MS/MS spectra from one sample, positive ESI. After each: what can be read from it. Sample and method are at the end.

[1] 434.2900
67.0546 10 C5H7+
69.0702 19 C5H9+
81.0701 21 C6H9+
93.0700 10 C7H9+
95.0855 27 C7H11+
97.0648 8 C6H9O+
107.0857 15 C8H11+
109.1013 21 C8H13+
119.0854 8 C9H11+
121.1008 10 C9H13+
124.0393 100 C6H6NO2+
133.1015 18 C10H13+
147.1169 8 C11H15+
171.1171 9 C13H15+
ID: Formula only (level 4): ion C25H40NO5+; adduct uncertain. Elutes at 5.1 min.

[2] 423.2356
81.0700 28 C6H9+
95.0856 50 C7H11+
107.0854 29 C8H11+
109.1011 36 C8H13+
119.0858 16 C9H11+
121.1009 24 C9H13+
133.1011 29 C10H13+
135.1169 19 C10H15+
147.1167 19 C11H15+
149.1322 16 C11H17+
159.1166 21 C12H15+
201.1638 23 C15H21+
203.1798 17 C15H23+
423.2345 100 precursor
ID: Likely formula C21H36O7 ([M+Na]+, ion C21H36NaO7+). Elutes at 5.3 min.

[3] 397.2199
81.0701 20 C6H9+
93.0699 16 C7H9+
95.0855 27 C7H11+
109.1012 21 C8H13+
119.0855 21 C9H11+
121.1008 9 C9H13+
145.1011 9 C11H13+
147.1166 9 C11H15+
159.1167 18 C12H15+
161.1322 9 C12H17+
175.1486 8 C13H19+
187.1479 10 C14H19+
225.1094 9
397.2205 100 precursor
ID: The ion is C21H33O7+. Elutes at 5.7 min.

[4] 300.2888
56.0499 9 C3H6N+
57.0703 9 C4H9+
60.0448 10 C2H6NO+
69.0702 8 C5H9+
71.0857 9 C5H11+
81.0699 12 C6H9+
95.0854 10 C7H11+
247.1339 8
254.2827 8
257.1479 23
258.2426 8 C15H32NO2+
270.2785 40 C17H36NO+
282.2799 36 C18H36NO+
300.2889 100 precursor
ID: The ion is C18H38NO2+. Elutes at 6.3 min.
Chance of each structure for C18H37NO2 [M+H]+: 3-dehydro-sphinganine, CCCCCCCCCCCCCCCC(=O)C(N)CO, p=0.37; 6-dodecyl-2-(hydroxymethyl)piperidin-3-ol, CCCCCCCCCCCCC1CCC(O)C(CO)N1, p=0.03; not listed, p=0.60

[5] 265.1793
67.0546 54 C5H7+
69.0703 32 C5H9+
79.0544 35 C6H7+
81.0335 17 C5H5O+
81.0700 81 C6H9+
93.0698 32 C7H9+
95.0856 53 C7H11+
107.0853 31 C8H11+
119.0855 29 C9H11+
121.1011 35 C9H13+
131.0853 17 C10H11+
149.0961 36 C10H13O+
247.1689 30 C16H23O2+
265.1786 100 precursor
ID: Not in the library, but it fragments like FA 18:3;O offset by -30.0470 = -C2H6. Formula C16H24O3, [M+H]+. Treat the relationship as a lead only. Elutes at 4.6 min.

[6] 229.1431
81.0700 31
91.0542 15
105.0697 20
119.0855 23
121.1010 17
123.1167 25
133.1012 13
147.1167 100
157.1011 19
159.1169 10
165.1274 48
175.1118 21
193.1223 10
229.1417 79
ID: Unknown. Elutes at 5.0 min.

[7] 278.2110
81.0699 2
151.0628 32 C8H9NO2+•
166.0863 96 C9H12NO2+ (*OC(=O)c1ccc(N(C)C)cc1)
167.0898 4
278.2111 100 precursor
ID: [M+H]+ of C17H27NO2: 2-Ethylhexyl 4-(dimethylamino)benzoate, CCCCC(CC)COC(=O)c1ccc(N(C)C)cc1. Likely class: Benzene and substituted derivatives. Elutes at 7.8 min.
Chance of each structure for C17H27NO2 [M+H]+: 2-Ethylhexyl 4-(dimethylamino)benzoate, CCCCC(CC)COC(=O)c1ccc(N(C)C)cc1, p=0.93; not listed, p=0.07

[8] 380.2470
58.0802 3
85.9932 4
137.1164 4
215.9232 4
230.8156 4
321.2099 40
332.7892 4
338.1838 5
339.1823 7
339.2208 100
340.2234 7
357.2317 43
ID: Unknown. Elutes at 7.0 min.

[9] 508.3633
55.0548 2
70.0656 3
72.0810 48 C4H10N+
81.0701 10 C6H9+
84.0806 4
95.0855 4
95.9065 3
109.1012 3
118.0862 100 C5H12NO2+
121.1015 3
147.1165 2
175.1473 3
355.2625 7
508.3683 4 precursor
ID: Likely formula C29H49NO6 ([M+H]+, ion C29H50NO6+). Likely class: Steroids and steroid derivatives. Elutes at 4.8 min.
Chance of each structure for C29H49NO6 [M+H]+: CC(C)C(NC1CCC2(C)C(C1)CC(O)C1C2CC(O)C2(C)C(C(C)CCC(=O)O)CCC12)C(=O)O (in silico), p=0.14; not listed, p=0.86

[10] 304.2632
67.0546 5 C5H7+
81.0700 6 C6H9+
93.0699 5 C7H9+
95.0854 14 C7H11+
107.0852 5 C8H11+
119.0855 4 C9H11+
121.1014 5 C9H13+
133.1011 5 C10H13+
145.1020 5 C11H13+
159.1168 5 C12H15+
180.1021 6
260.2379 5 C18H30N+
263.1486 4
304.2628 100 precursor
ID: The ion is C20H34NO+. Elutes at 5.7 min.

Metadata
Source: Mus musculus
MS platform: Q Exactive
Study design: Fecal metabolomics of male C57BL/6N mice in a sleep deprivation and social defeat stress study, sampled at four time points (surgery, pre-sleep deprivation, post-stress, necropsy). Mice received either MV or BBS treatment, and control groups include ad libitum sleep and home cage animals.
Material: stool
Latitude and longitude as deposited: 42.06 N, 87.67 W
Treatment: BBS (control)
Extract: methanol-water (1:1)
Strain: C57BL/6N
Time: post stress
Sleep: sleep deprivation
Method: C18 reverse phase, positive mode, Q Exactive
Dataset: ONR Primary - Stool
MassIVE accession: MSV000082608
